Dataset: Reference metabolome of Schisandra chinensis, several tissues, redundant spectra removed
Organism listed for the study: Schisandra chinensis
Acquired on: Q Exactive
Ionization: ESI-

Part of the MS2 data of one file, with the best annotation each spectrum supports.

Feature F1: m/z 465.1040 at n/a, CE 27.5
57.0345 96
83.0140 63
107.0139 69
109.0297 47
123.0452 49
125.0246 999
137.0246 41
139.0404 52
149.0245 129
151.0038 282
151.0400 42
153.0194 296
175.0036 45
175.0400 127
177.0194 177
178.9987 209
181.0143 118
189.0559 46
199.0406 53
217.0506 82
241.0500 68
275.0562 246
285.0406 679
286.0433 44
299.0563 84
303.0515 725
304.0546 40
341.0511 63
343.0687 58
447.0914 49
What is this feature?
[M-H]-, C21H22O12, c1(O)cc(C2Oc3cc(OC4OC(CO)C(O)C(O)C4O)cc(O)c3C(=O)C2O)ccc1O, Taxifolin 7-glucoside [level 2] Regioisomers cannot be ruled out by MS2. Class: Flavonoids.
Peak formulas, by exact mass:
  343.0687: C14H15O10-
  341.0511: C14H13O10-
  303.0515: C15H11O7-
  299.0563: C16H11O6-
  285.0406: C15H9O6-
  275.0562: C14H11O6-
  217.0506: C12H9O4-
  199.0406: C12H7O3-
  189.0559: C11H9O3-
  181.0143: C8H5O5-
  177.0194: C9H5O4-
  175.0400: C10H7O3-
  153.0194: C7H5O4-
  151.0400: C8H7O3-
  149.0245: C8H5O3-
  139.0404: C7H7O3-
  137.0246: C7H5O3-
  125.0246: C6H5O3-
  123.0452: C7H7O2-
  109.0297: C6H5O2-
  83.0140: C4H3O2-
  57.0345: C3H5O-

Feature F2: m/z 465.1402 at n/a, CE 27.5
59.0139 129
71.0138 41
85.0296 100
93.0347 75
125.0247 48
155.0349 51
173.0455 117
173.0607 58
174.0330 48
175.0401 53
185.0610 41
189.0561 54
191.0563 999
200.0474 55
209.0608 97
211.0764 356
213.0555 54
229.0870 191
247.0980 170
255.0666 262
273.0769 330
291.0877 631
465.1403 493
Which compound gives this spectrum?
Likely formula C22H26O11 ([M-H]-, ion C22H25O11-). Likely class: Organooxygen compounds. Confidence 0.99.
Peak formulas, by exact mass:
  465.1403: C22H25O11- precursor
  291.0877: C15H15O6-
  273.0769: C15H13O5-
  255.0666: C15H11O4-
  247.0980: C14H15O4-
  229.0870: C14H13O3-
  213.0555: C13H9O3-
  211.0764: C14H11O2-
  209.0608: C14H9O2-
  191.0563: C7H11O6-
  189.0561: C11H9O3-
  185.0610: C12H9O2-
  175.0401: C10H7O3-
  173.0607: C11H9O2-
  173.0455: C7H9O5-
  155.0349: C7H7O4-
  125.0247: C6H5O3-
  93.0347: C6H5O-
  85.0296: C4H5O2-
  71.0138: C3H3O2-
  59.0139: C2H3O2-

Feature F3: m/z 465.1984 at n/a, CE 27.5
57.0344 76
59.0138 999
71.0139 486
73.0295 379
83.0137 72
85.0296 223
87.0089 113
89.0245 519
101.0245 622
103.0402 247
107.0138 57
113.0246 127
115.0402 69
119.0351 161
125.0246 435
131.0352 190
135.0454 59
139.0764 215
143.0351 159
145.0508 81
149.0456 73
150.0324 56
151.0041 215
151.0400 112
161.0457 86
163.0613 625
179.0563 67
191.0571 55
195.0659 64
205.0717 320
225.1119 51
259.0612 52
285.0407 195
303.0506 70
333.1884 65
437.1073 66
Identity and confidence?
Tentative composition C20H33O12-. Confidence 0.84.
Peak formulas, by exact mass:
  205.0717: C8H13O6-
  195.0659: C10H11O4-
  191.0571: C7H11O6-
  179.0563: C6H11O6-
  163.0613: C6H11O5-
  161.0457: C6H9O5-
  151.0400: C8H7O3-
  149.0456: C5H9O5-
  145.0508: C6H9O4-
  143.0351: C6H7O4-
  139.0764: C8H11O2-
  135.0454: C8H7O2-
  131.0352: C5H7O4-
  125.0246: C6H5O3-
  119.0351: C4H7O4-
  115.0402: C5H7O3-
  113.0246: C5H5O3-
  103.0402: C4H7O3-
  101.0245: C4H5O3-
  89.0245: C3H5O3-
  87.0089: C3H3O3-
  85.0296: C4H5O2-
  83.0137: C4H3O2-
  73.0295: C3H5O2-
  71.0139: C3H3O2-
  59.0138: C2H3O2-
  57.0344: C3H5O-

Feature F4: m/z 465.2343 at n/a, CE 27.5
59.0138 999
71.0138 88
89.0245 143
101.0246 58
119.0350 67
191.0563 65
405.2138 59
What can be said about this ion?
The ion is C21H37O11-. Confidence 0.99.
Peak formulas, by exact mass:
  405.2138: C19H33O9- (C2H4O2 lost)
  191.0563: C7H11O6-
  119.0350: C4H7O4-
  101.0246: C4H5O3-
  89.0245: C3H5O3-
  71.0138: C3H3O2-
  59.0138: C2H3O2-

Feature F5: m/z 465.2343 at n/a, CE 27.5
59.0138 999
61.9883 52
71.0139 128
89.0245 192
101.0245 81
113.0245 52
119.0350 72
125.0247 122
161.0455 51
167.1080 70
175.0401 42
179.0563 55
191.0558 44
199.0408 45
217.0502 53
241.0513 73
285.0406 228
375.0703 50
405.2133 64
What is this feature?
The ion is C21H37O11-. Confidence 0.99.
Peak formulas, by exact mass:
  405.2133: C19H33O9- (C2H4O2 lost)
  241.0513: C14H9O4-
  217.0502: C12H9O4-
  199.0408: C12H7O3-
  191.0558: C7H11O6-
  179.0563: C6H11O6-
  175.0401: C10H7O3-
  167.1080: C10H15O2-
  161.0455: C6H9O5-
  125.0247: C6H5O3-
  119.0350: C4H7O4-
  113.0245: C5H5O3-
  101.0245: C4H5O3-
  89.0245: C3H5O3-
  71.0139: C3H3O2-
  59.0138: C2H3O2-

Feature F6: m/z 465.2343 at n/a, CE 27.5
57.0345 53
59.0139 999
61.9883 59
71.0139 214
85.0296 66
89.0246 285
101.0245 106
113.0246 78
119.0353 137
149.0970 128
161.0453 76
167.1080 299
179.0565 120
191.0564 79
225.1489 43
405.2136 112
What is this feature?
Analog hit: a known compound | CC(O)C=CC1(O)C(C)C(OC2OC(CO)C(O)C(O)C2O)C(O)CC1(C)C | [M+HCOO]- | delta +14.0157 | +CH2. 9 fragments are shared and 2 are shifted. Formula C20H36O9, [M+HCOO]-. Suggests one more CH2 (methylated form or homolog). Treat the relationship as a lead only.
Peak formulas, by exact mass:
  405.2136: C19H33O9- (C2H4O2 lost)
  179.0565: C6H11O6-
  161.0453: C6H9O5-
  119.0353: C4H7O4-
  113.0246: C5H5O3-
  101.0245: C4H5O3-
  89.0246: C3H5O3-
  85.0296: C4H5O2-
  71.0139: C3H3O2-
  59.0139: C2H3O2-

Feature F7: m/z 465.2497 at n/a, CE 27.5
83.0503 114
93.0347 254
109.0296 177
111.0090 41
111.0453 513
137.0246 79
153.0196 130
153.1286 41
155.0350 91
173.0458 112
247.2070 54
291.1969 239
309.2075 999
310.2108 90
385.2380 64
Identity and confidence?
Likely formula C25H38O8 ([M-H]-, ion C25H37O8-). Confidence 0.96.
Peak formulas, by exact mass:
  385.2380: C24H33O4- (CH4O4 lost)
  309.2075: C18H29O4-
  291.1969: C18H27O3-
  247.2070: C17H27O-
  173.0458: C7H9O5-
  155.0350: C7H7O4-
  153.1286: C10H17O-
  153.0196: C7H5O4-
  137.0246: C7H5O3-
  111.0453: C6H7O2-
  111.0090: C5H3O3-
  109.0296: C6H5O2-
  93.0347: C6H5O-
  83.0503: C5H7O-

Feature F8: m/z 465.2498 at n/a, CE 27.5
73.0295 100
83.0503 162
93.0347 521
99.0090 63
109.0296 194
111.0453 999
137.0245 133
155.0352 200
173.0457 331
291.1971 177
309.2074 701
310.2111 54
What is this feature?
Likely formula C25H38O8 ([M-H]-, ion C25H37O8-). Confidence 0.96.
Peak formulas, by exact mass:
  309.2074: C18H29O4-
  291.1971: C18H27O3-
  173.0457: C7H9O5-
  155.0352: C7H7O4-
  137.0245: C7H5O3-
  111.0453: C6H7O2-
  109.0296: C6H5O2-
  99.0090: C4H3O3-
  93.0347: C6H5O-
  83.0503: C5H7O-
  73.0295: C3H5O2-

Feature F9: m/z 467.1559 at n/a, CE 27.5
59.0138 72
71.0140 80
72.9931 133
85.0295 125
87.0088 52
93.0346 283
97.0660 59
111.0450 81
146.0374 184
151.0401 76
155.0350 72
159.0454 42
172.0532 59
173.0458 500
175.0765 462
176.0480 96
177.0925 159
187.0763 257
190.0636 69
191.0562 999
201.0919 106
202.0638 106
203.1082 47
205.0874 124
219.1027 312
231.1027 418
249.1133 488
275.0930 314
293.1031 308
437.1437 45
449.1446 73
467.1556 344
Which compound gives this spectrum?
Likely formula C22H28O11 ([M-H]-, ion C22H27O11-). Likely class: Organooxygen compounds. Confidence 0.97.
Peak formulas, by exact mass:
  467.1556: C22H27O11- precursor
  293.1031: C15H17O6-
  275.0930: C15H15O5-
  249.1133: C14H17O4-
  231.1027: C14H15O3-
  219.1027: C13H15O3-
  205.0874: C12H13O3-
  203.1082: C13H15O2-
  202.0638: C12H10O3-•
  201.0919: C13H13O2-
  191.0562: C7H11O6-
  187.0763: C12H11O2-
  177.0925: C11H13O2-
  175.0765: C11H11O2-
  173.0458: C7H9O5-
  159.0454: C10H7O2-
  155.0350: C7H7O4-
  151.0401: C8H7O3-
  146.0374: C9H6O2-•
  111.0450: C6H7O2-
  97.0660: C6H9O-
  93.0346: C6H5O-
  87.0088: C3H3O3-
  85.0295: C4H5O2-
  72.9931: C2HO3-
  71.0140: C3H3O2-
  59.0138: C2H3O2-

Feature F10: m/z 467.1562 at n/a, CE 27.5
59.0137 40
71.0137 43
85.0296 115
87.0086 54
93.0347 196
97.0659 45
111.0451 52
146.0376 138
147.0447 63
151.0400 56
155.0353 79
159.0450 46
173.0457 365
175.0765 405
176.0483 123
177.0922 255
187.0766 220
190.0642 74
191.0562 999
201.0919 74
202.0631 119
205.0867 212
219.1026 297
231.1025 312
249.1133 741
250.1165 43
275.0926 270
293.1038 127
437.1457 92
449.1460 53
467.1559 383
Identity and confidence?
Likely formula C22H28O11 ([M-H]-, ion C22H27O11-). Likely class: Organooxygen compounds. Confidence 0.97.
Peak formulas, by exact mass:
  467.1559: C22H27O11- precursor
  449.1460: C22H25O10- (H2O lost)
  437.1457: C21H25O10- (CH2O lost)
  293.1038: C15H17O6-
  275.0926: C15H15O5-
  249.1133: C14H17O4-
  231.1025: C14H15O3-
  219.1026: C13H15O3-
  205.0867: C12H13O3-
  202.0631: C12H10O3-•
  201.0919: C13H13O2-
  191.0562: C7H11O6-
  187.0766: C12H11O2-
  177.0922: C11H13O2-
  176.0483: C10H8O3-•
  175.0765: C11H11O2-
  173.0457: C7H9O5-
  159.0450: C10H7O2-
  155.0353: C7H7O4-
  151.0400: C8H7O3-
  147.0447: C9H7O2-
  146.0376: C9H6O2-•
  111.0451: C6H7O2-
  97.0659: C6H9O-
  93.0347: C6H5O-
  87.0086: C3H3O3-
  85.0296: C4H5O2-
  71.0137: C3H3O2-
  59.0137: C2H3O2-

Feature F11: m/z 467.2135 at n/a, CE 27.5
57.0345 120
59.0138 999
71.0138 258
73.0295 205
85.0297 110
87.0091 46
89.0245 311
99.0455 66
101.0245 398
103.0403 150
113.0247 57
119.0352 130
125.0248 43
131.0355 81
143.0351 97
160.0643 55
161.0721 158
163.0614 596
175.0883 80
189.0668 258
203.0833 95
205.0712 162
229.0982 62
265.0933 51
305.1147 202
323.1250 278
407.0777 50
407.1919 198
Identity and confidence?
The ion is C20H35O12-. Likely class: Fatty Acyls. Confidence 1.00.
Peak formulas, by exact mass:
  407.1919: C18H31O10- (C2H4O2 lost)
  265.0933: C10H17O8-
  205.0712: C8H13O6-
  163.0614: C6H11O5-
  143.0351: C6H7O4-
  131.0355: C5H7O4-
  125.0248: C6H5O3-
  119.0352: C4H7O4-
  113.0247: C5H5O3-
  103.0403: C4H7O3-
  101.0245: C4H5O3-
  99.0455: C5H7O2-
  89.0245: C3H5O3-
  87.0091: C3H3O3-
  85.0297: C4H5O2-
  73.0295: C3H5O2-
  71.0138: C3H3O2-
  59.0138: C2H3O2-
  57.0345: C3H5O-

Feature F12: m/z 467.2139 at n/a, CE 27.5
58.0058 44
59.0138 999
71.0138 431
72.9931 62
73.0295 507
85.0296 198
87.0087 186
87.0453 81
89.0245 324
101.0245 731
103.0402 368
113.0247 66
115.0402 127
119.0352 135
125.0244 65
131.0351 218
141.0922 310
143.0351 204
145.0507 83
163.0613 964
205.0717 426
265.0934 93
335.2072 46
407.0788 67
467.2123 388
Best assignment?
The ion is C20H35O12-. Likely class: Fatty Acyls. Confidence 1.00.
Peak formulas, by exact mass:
  467.2123: C20H35O12- precursor
  335.2072: C16H31O7-
  265.0934: C10H17O8-
  205.0717: C8H13O6-
  163.0613: C6H11O5-
  145.0507: C6H9O4-
  143.0351: C6H7O4-
  141.0922: C8H13O2-
  131.0351: C5H7O4-
  125.0244: C6H5O3-
  119.0352: C4H7O4-
  115.0402: C5H7O3-
  113.0247: C5H5O3-
  103.0402: C4H7O3-
  101.0245: C4H5O3-
  89.0245: C3H5O3-
  87.0453: C4H7O2-
  87.0087: C3H3O3-
  85.0296: C4H5O2-
  73.0295: C3H5O2-
  72.9931: C2HO3-
  71.0138: C3H3O2-
  59.0138: C2H3O2-

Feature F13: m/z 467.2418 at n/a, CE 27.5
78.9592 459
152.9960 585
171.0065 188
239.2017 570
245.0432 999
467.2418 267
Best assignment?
LPG 15:1, C21H41O9P, [M-H]-; lysophosphatidylglycerol by its class-specific fragments.
Peak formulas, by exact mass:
  467.2418: C21H40O9P- precursor
  245.0432: C6H14O8P-
  239.2017: C15H27O2-
  171.0065: C3H8O6P-
  152.9960: C3H6O5P-
  78.9592: O3P-

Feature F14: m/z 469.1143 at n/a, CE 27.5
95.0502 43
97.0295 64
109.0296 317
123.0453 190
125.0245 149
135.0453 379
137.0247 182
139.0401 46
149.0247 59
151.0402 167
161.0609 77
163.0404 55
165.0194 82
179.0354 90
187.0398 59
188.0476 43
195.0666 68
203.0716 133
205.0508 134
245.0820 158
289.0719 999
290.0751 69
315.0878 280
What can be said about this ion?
Likely formula C24H22O10 ([M-H]-, ion C24H21O10-). Confidence 0.98.
Peak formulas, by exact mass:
  315.0878: C17H15O6-
  289.0719: C15H13O6-
  245.0820: C14H13O4-
  205.0508: C11H9O4-
  203.0716: C12H11O3-
  195.0666: C10H11O4-
  187.0398: C11H7O3-
  179.0354: C9H7O4-
  165.0194: C8H5O4-
  163.0404: C9H7O3-
  161.0609: C10H9O2-
  151.0402: C8H7O3-
  149.0247: C8H5O3-
  139.0401: C7H7O3-
  137.0247: C7H5O3-
  135.0453: C8H7O2-
  125.0245: C6H5O3-
  123.0453: C7H7O2-
  109.0296: C6H5O2-
  97.0295: C5H5O2-
  95.0502: C6H7O-

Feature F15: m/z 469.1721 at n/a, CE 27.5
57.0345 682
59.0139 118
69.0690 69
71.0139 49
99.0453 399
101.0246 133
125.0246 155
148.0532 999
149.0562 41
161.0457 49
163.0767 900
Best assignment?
Likely formula C22H30O11 ([M-H]-, ion C22H29O11-). Likely class: Saccharolipids. Confidence 1.00.
Structure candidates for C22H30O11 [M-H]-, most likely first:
  C=CCc1ccc(OC2OC(COC(=O)CC(C)(O)CC(=O)O)C(O)C(O)C2O)c(OC)c1 (in silico) (0.15)
  none of these (0.85)
Peak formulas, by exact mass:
  163.0767: C10H11O2-
  161.0457: C6H9O5-
  148.0532: C9H8O2-•
  125.0246: C6H5O3-
  101.0246: C4H5O3-
  99.0453: C5H7O2-
  71.0139: C3H3O2-
  59.0139: C2H3O2-
  57.0345: C3H5O-

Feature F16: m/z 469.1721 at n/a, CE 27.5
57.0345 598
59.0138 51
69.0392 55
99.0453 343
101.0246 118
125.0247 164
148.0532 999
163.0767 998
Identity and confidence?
Likely formula C22H30O11 ([M-H]-, ion C22H29O11-). Likely class: Saccharolipids. Confidence 1.00.
Structure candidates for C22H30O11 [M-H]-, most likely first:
  C=CCc1ccc(OC2OC(COC(=O)CC(C)(O)CC(=O)O)C(O)C(O)C2O)c(OC)c1 (in silico) (0.15)
  none of these (0.85)
Peak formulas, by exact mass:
  163.0767: C10H11O2-
  148.0532: C9H8O2-•
  125.0247: C6H5O3-
  101.0246: C4H5O3-
  99.0453: C5H7O2-
  59.0138: C2H3O2-
  57.0345: C3H5O-

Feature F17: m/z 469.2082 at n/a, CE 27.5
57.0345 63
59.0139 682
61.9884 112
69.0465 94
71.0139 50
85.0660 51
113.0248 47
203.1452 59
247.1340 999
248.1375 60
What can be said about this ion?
The ion is C23H33O10-. Confidence 0.94.
Peak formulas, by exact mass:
  247.1340: C15H19O3-
  203.1452: C14H19O-
  113.0248: C5H5O3-
  85.0660: C5H9O-
  71.0139: C3H3O2-
  59.0139: C2H3O2-
  57.0345: C3H5O-

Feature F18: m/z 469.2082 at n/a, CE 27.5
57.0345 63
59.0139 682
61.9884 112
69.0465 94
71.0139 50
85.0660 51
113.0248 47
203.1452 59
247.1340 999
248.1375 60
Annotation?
The ion is C23H33O10-. Confidence 0.94.
Peak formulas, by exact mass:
  247.1340: C15H19O3-
  203.1452: C14H19O-
  113.0248: C5H5O3-
  85.0660: C5H9O-
  71.0139: C3H3O2-
  59.0139: C2H3O2-
  57.0345: C3H5O-
